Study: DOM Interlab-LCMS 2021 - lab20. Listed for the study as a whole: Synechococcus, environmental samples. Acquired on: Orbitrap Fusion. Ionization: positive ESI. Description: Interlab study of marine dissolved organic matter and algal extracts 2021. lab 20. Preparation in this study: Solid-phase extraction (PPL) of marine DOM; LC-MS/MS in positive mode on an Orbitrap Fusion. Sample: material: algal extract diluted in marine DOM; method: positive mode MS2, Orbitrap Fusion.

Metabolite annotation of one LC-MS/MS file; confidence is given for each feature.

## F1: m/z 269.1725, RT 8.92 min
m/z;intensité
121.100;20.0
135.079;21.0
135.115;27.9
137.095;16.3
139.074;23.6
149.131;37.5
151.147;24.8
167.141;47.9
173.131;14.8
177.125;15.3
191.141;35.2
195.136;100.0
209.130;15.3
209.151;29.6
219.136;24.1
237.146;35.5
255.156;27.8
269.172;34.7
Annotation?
The ion is C15H25O4+. Possibly formed in the source.
Peak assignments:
269.172 precursor
255.156 C14H23O4+ (CH2 lost)
237.146 C14H21O3+ (CH4O lost)
219.136 C14H19O2+ (CH6O2 lost)
209.151 C13H21O2+ (C2H4O2 lost)
195.136 C12H19O2+ (C3H6O2 lost)
191.141 C13H19O+ (C2H6O3 lost)
177.125 C12H17O+ (C3H8O3 lost)
173.131 C13H17+ (C2H8O4 lost)
167.141 C11H19O+
151.147 C11H19+
149.131 C11H17+
139.074 C8H11O2+
137.095 C9H13O+
135.115 C10H15+
135.079 C9H11O+
121.100 C9H13+

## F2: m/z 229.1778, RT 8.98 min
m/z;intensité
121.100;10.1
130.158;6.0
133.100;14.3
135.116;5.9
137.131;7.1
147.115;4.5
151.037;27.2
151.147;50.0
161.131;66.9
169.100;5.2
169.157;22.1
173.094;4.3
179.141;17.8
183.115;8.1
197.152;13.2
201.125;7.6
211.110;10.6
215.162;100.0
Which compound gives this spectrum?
Likely formula C13H24O3 ([M+H]+, ion C13H25O3+).
Peak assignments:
215.162 C12H23O3+ (CH2 lost)
197.152 C12H21O2+ (CH4O lost)
179.141 C12H19O+ (CH6O2 lost)
169.157 C11H21O+ (C2H4O2 lost)
161.131 C12H17+ (CH8O3 lost)
151.147 C11H19+ (C2H6O3 lost)
147.115 C11H15+ (C2H10O3 lost)
137.131 C10H17+ (C3H8O3 lost)
135.116 C10H15+ (C3H10O3 lost)
133.100 C10H13+ (C3H12O3 lost)
121.100 C9H13+

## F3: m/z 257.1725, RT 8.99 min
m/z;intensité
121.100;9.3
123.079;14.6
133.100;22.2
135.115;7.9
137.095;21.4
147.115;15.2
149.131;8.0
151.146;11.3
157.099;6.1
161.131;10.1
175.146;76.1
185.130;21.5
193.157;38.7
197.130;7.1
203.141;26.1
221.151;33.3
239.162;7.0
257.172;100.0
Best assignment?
The ion is C14H25O4+.
Peak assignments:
257.172 precursor
239.162 C14H23O3+ (H2O lost)
221.151 C14H21O2+ (2 H2O lost)
203.141 C14H19O+ (3 H2O lost)
193.157 C13H21O+ (CH2O2 + H2O lost)
185.130 C14H17+ (H8O4 lost)
175.146 C13H19+ (CH6O4 lost)
161.131 C12H17+ (C2H8O4 lost)
157.099 C12H13+
151.146 C11H19+
149.131 C11H17+
147.115 C11H15+
137.095 C9H13O+
135.115 C10H15+
133.100 C10H13+
123.079 C8H11O+
121.100 C9H13+

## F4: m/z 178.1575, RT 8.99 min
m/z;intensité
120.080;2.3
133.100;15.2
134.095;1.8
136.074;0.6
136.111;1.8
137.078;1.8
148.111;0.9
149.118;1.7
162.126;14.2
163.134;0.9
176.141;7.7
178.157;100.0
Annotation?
Likely formula C12H19N ([M+H]+, ion C12H20N+). Class: Benzene and substituted derivatives.
Structure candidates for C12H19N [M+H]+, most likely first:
2,6-Diisopropylaniline, CC(C)c1cccc(C(C)C)c1N, p=31%
not listed, p=69%
Peak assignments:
178.157 precursor
162.126 C11H16N+ (CH4 lost)
149.118 C10H15N+•
148.111 C10H14N+ (C2H6 lost)
136.111 C9H14N+ (C3H6 lost)
134.095 C9H12N+ (C3H8 lost)
133.100 C10H13+ (C2H7N lost)
120.080 C8H10N+ (C4H10 lost)

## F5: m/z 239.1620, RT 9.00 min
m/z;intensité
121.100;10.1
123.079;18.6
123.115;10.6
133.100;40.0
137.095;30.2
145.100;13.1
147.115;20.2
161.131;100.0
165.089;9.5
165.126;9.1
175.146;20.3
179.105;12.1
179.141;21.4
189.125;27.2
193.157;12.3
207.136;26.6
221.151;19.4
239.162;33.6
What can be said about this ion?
The ion is C14H23O3+.
Peak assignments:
239.162 precursor
221.151 C14H21O2+ (H2O lost)
207.136 C13H19O2+ (CH4O lost)
193.157 C13H21O+ (CH2O2 lost)
189.125 C13H17O+ (CH6O2 lost)
179.141 C12H19O+ (C2H4O2 lost)
179.105 C11H15O2+ (C3H8O lost)
175.146 C13H19+ (CH2O2 + H2O lost)
165.126 C11H17O+ (C3H6O2 lost)
165.089 C10H13O2+ (C4H10O lost)
161.131 C12H17+ (C2H6O3 lost)
147.115 C11H15+ (C3H8O3 lost)
145.100 C11H13+ (C3H10O3 lost)
137.095 C9H13O+
133.100 C10H13+
123.115 C9H15+
123.079 C8H11O+
121.100 C9H13+

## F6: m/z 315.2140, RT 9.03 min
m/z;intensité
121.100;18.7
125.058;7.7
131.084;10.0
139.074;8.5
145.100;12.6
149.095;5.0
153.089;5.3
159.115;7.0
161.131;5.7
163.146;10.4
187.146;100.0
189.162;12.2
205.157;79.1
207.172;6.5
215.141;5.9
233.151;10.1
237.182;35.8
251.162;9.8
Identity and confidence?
Likely formula C17H30O5 ([M+H]+, ion C17H31O5+).
Peak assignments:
251.162 C15H23O3+ (C2H8O2 lost)
237.182 C15H25O2+ (C2H6O3 lost)
233.151 C15H21O2+ (C2H10O3 lost)
215.141 C15H19O+
207.172 C14H23O+
205.157 C14H21O+
189.162 C14H21+
187.146 C14H19+
163.146 C12H19+
161.131 C12H17+
159.115 C12H15+
153.089 C9H13O2+
149.095 C10H13O+
145.100 C11H13+
139.074 C8H11O2+
131.084 C10H11+
125.058 C7H9O2+
121.100 C9H13+

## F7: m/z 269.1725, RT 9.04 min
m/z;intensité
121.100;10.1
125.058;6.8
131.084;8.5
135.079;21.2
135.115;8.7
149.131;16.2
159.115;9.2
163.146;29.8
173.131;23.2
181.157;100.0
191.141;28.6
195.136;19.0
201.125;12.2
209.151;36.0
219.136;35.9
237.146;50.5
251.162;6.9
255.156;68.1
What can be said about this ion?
The ion is C15H25O4+. Possibly formed in the source.
Peak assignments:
255.156 C14H23O4+ (CH2 lost)
251.162 C15H23O3+ (H2O lost)
237.146 C14H21O3+ (CH4O lost)
219.136 C14H19O2+ (CH6O2 lost)
209.151 C13H21O2+ (C2H4O2 lost)
201.125 C14H17O+ (CH8O3 lost)
195.136 C12H19O2+ (C3H6O2 lost)
191.141 C13H19O+ (C2H6O3 lost)
181.157 C12H21O+ (C3H4O3 lost)
173.131 C13H17+ (C2H8O4 lost)
163.146 C12H19+
159.115 C12H15+
149.131 C11H17+
135.115 C10H15+
135.079 C9H11O+
131.084 C10H11+
125.058 C7H9O2+
121.100 C9H13+

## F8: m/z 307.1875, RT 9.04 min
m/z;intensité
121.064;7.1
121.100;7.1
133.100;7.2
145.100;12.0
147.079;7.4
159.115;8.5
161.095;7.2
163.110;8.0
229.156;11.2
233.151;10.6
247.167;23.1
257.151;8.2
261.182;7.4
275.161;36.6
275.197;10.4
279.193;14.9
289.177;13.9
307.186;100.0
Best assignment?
The ion is C18H27O4+.
Peak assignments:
307.186 precursor
289.177 C18H25O3+ (H2O lost)
279.193 C17H27O3+ (CO lost)
275.161 C17H23O3+ (CH4O lost)
261.182 C17H25O2+ (CH2O2 lost)
257.151 C17H21O2+ (CH6O2 lost)
247.167 C16H23O2+ (C2H4O2 lost)
233.151 C15H21O2+ (C3H6O2 lost)
229.156 C16H21O+ (C2H6O3 lost)
163.110 C11H15O+
161.095 C11H13O+
159.115 C12H15+
147.079 C10H11O+
145.100 C11H13+
133.100 C10H13+
121.100 C9H13+
121.064 C8H9O+
